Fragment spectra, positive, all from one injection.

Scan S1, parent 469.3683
205.159 999 C14H21O+
189.164 898 C14H21+
187.149 304 C14H19+
147.117 254
95.086 234 C7H11+
177.164 179 C13H21+
149.133 173 C11H17+
135.117 169
121.102 163
119.086 150 C9H11+
163.149 143 C12H19+
107.086 135 C8H11+
201.164 133 C15H21+
109.102 118 C8H13+
81.071 108 C6H9+
133.102 104
161.133 98 C12H17+
206.163 95
190.168 90
175.149 86 C13H19+
215.180 80 C16H23+
145.102 77 C11H13+
ID: Formula only (level 4): C31H48O3, [M+H]+. tR 7.0 min.

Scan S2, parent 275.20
275.200 999 C18H27O2+ precursor
257.189 229 C18H25O+ loss of H2O
111.080 124
95.086 121 C7H11+
173.132 94 C13H17+
159.116 88 C12H15+
239.179 85 C18H23+ loss of 2 H2O
215.179 77 C16H23+ loss of C2H4O2
109.101 71 C8H13+
161.132 71 C12H17+
119.085 68 C9H11+
147.116 68
121.101 66
107.086 64 C8H11+
81.070 64 C6H9+
105.070 61 C8H9+
199.148 56 C15H19+ loss of C3H8O2
145.101 54 C11H13+
135.117 53
133.101 53
157.101 52 C12H13+
143.085 46 C11H11+
ID: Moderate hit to (5alpha)-Estrane-3,17-dione, C1CC(=O)C2(C)CCC3C4CCC(=O)CC4CCC3C12; C18H26O2 as [M+H]+. The formula is firmer than the structure. Alternative with the same formula: Nandrolone (CC12CCC3C4CCC(=O)C=C4CCC3C1CCC2O). tR 3.5 min.

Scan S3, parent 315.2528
95.086 999 C7H11+
81.070 941 C6H9+
109.101 612 C8H13+
67.055 520 C5H7+
121.101 332
135.117 311
69.070 297 C5H9+
123.117 271
107.086 259 C8H11+
261.221 232 C18H29O+ loss of 3 H2O
93.070 223 C7H9+
83.086 174 C6H11+
147.116 160
279.231 150 C18H31O2+ loss of 2 H2O
161.132 145
97.101 142 C7H13+
149.132 135 C11H17+
79.055 133 C6H7+
133.101 127
55.055 127 C4H7+
119.086 126 C9H11+
137.132 125 C10H17+
ID: FA 18:1;O2, C18H34O4, [M+H]+ (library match). tR 3.5 min.

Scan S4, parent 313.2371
69.070 999 C5H9+
121.101 926
93.070 915 C7H9+
95.086 907 C7H11+
81.070 843 C6H9+
135.117 750
107.086 717 C8H11+
123.080 684
67.055 553 C5H7+
79.055 527
109.101 432 C8H13+
119.086 394
97.065 360
105.070 320 C8H9+
139.112 286
83.086 255 C6H11+
71.050 240
55.055 231 C4H7+
277.216 228
133.101 224
147.116 216
97.102 209
ID: Tentative: FA 18:2;O2 (C18H32O4, [M+H]+). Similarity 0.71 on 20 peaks. tR 3.6 min.

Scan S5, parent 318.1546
85.029 999 C4H5O2+
121.065 468 C8H9O+
127.039 200 C6H7O3+
145.049 190 C6H9O4+
97.028 116 C5H5O2+
187.075 83
91.039 81 C3H7O3+
69.034 57 C4H5O+
196.779 55
102.059 55
64.912 46
ID: Putatively Salidroside (C14H20O7, [M+NH4]+): OCC1OC(OCCc2ccc(O)cc2)C(O)C(O)C1O Could also be 2-[4-(2-hydroxyethyl)phenoxy]-6-(hydroxymethyl)oxane-3,4,5-triol (OCCc1ccc(OC2OC(CO)C(O)C(O)C2O)cc1). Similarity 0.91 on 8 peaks. tR 1.2 min.

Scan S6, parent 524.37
184.073 999 C5H15NO4P+
104.107 725 C5H14NO+
86.097 229 C5H12N+
125.000 71 C2H6O4P+
60.081 70 C3H10N+
185.077 43
463.318 39
495.343 30
341.305 27
105.110 26
464.319 24
57.071 21
ID: [M+H]+ of LPC 18:0, C26H54NO7P (rule-based lipid annotation). tR 6.9 min.

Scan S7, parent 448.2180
85.029 999 C4H5O2+
71.050 713 C4H7O+
129.055 292 C6H9O3+
147.065 63
127.039 62 C6H7O3+
83.050 60 C5H7O+
57.034 56 C3H5O+
145.050 49
111.044 45 C6H7O2+
63.884 42
75.045 41 C3H7O2+
86.032 27
97.029 24 C5H5O2+
ID: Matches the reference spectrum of 2-Phenylethyl D-rutinoside. Formula C20H30O10, ion [M+NH4]+, structure CC1OC(OCC2OC(OCCc3ccccc3)C(O)C(O)C2O)C(O)C(O)C1O. Stereochemistry is not determined. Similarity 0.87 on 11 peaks. tR 1.9 min.

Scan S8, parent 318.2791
300.268 999 C21H34N+ loss of H2O
318.279 981 C21H36NO+ precursor
301.271 138
170.190 56 C11H24N+
226.216 44 C14H28NO+ loss of C7H8
134.096 20 C9H12N+
ID: C21H35NO, [M+H]+: Preussin or an isomer (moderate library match). CCCCCCCCCC1CC(O)C(Cc2ccccc2)N1C. tR 4.5 min.

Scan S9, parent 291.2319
81.070 999 C6H9+
95.086 968 C7H11+
255.210 961 C19H27+ loss of 2 H2O
149.133 815 C11H17+
107.086 766 C8H11+
273.221 715 C19H29O+ loss of H2O
109.101 652 C8H13+
123.117 614
121.101 597
93.070 590 C7H9+
135.117 580
159.117 573 C12H15+
173.132 562 C13H17+
119.086 526 C9H11+
145.101 520 C11H13+
147.117 519
133.101 519
83.086 517 C6H11+
105.070 514 C8H9+
199.148 493
215.179 485 C16H23+ loss of C3H8O2
161.132 416 C12H17+
ID: [M+H]+ of C19H30O2. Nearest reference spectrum Androsterone, CC12CCC3C(CCC4CC(O)CCC43C)C1CCC2=O; the fit is partial, so an isomer is as likely. Could also be Dihydrotestosterone (CC12CCC3C(CCC4CC(=O)CCC43C)C1CCC2O). tR 3.8 min.

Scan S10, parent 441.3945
57.071 999 C4H9+
69.070 971 C5H9+
83.086 821 C6H11+
97.101 652 C7H13+
71.086 651 C5H11+
95.086 545 C7H11+
81.070 461 C6H9+
55.055 443 C4H7+
85.102 402 C6H13+
57.034 310 C3H5O+
109.101 301 C8H13+
121.101 281
135.117 248
67.055 238 C5H7+
107.086 209 C8H11+
111.117 199 C8H15+
93.070 170 C7H9+
149.132 169 C11H17+
97.065 151 C6H9O+
123.117 146
125.096 127 C8H13O+
139.112 98 C9H15O+
ID: [M+H]+ of MG 24:1, C27H52O4; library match, given at the level the spectrum supports. The chain is known only by its carbons and double bonds. tR 8.0 min.

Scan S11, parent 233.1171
173.096 999 C12H13O+ loss of C2H4O2
117.070 658 C9H9+
201.091 539 C13H13O2+ loss of CH4O
145.101 524 C11H13+ loss of C3H4O3
91.055 459 C7H7+
187.112 390 C13H15O+ loss of CH2O2
155.085 307 C12H11+ loss of C2H6O3
158.072 225
173.131 115
105.070 113 C8H9+
174.099 109
95.086 101 C7H11+
198.089 92
143.086 89
215.106 86 C14H15O2+ loss of H2O
159.080 81 C11H11O+ loss of C3H6O2
233.117 78 C14H17O3+ precursor
129.070 69 C10H9+
131.085 66 C10H11+
187.148 65
186.067 65
118.074 59
ID: Level 3: C14H16O3 | [M+H]+ | Dihydrokavain or isomer | C(Cc1ccccc1)C1CC(OC)=CC(=O)O1. tR 4.1 min.

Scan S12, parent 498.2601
177.054 999 C10H9O3+ feruloyl acylium
234.112 696 C13H16NO3+
322.212 173 C17H28N3O3+
145.028 153 C9H5O2+
305.185 71 C17H25N2O3+
248.128 70
178.058 55
235.116 54
72.081 51
114.092 48
153.018 26
323.217 25
146.165 24 C7H20N3+
ID: C27H35N3O6, seen as [M+H]+. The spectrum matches Di-feruloyl-spermidine, COc1cc(C=CC(=O)NCCCCNCCCNC(=O)C=Cc2ccc(O)c(OC)c2)ccc1O (MSI level 2). Regioisomers cannot be ruled out by MS2. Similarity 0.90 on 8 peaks. tR 2.1 min.

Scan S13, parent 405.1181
375.071 999 C18H15O9+ loss of C2H6
405.118 661 C20H21O9+ precursor
372.084 487 C19H16O8+•
390.094 432 C19H18O9+•
347.076 396 C17H15O8+ loss of C3H6O
212.118 282
389.086 235 C19H17O9+ loss of CH4
359.075 224 C18H15O8+ loss of C2H6O
357.060 155 C18H13O8+ loss of C2H8O
344.088 154
343.044 112
376.075 108
329.065 101 C17H13O7+ loss of C3H8O2
341.064 91
114.092 84
373.088 73
391.098 48
95.086 48
69.070 45
313.070 45
187.149 41
133.101 27
ID: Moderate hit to 5,7-dihydroxy-3,6-dimethoxy-2-(3,4,5-trimethoxyphenyl)-4H-chromen-4-one, O(C)c1c(O)cc2oc(-c3cc(OC)c(OC)c(OC)c3)c(OC)c(=O)c2c1O; C20H20O9 as [M+H]+. The formula is firmer than the structure. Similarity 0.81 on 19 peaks. tR 4.4 min.

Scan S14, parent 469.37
205.159 999 C14H21O+
189.164 935 C14H21+
187.148 333 C14H19+
95.086 254 C7H11+
147.117 243
177.164 199 C13H21+
149.132 181 C11H17+
135.117 168
121.101 163
163.148 161 C12H19+
119.086 155 C9H11+
107.086 152 C8H11+
201.164 149 C15H21+
109.101 128 C8H13+
133.101 119
161.132 113 C12H17+
81.070 106 C6H9+
206.162 99
190.167 88
159.117 86 C12H15+
145.101 85 C11H13+
255.210 85 C19H27+
ID: C31H49O3+ fits the precursor and fragments; [M+H]+ of C31H48O3. Structure not assigned. tR 6.4 min.

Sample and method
Organism: Euphorbiaceae
Mass spectrometer: Q-Exactive Plus
Preparation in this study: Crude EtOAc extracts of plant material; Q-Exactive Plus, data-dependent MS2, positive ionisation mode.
Sample: setting: New Caledonia; material: plant crude extract; extract: ethyl acetate; method: Q-Exactive Plus, ddMS2, positive mode
Title: New Caledonian Euphorbiaceae part1
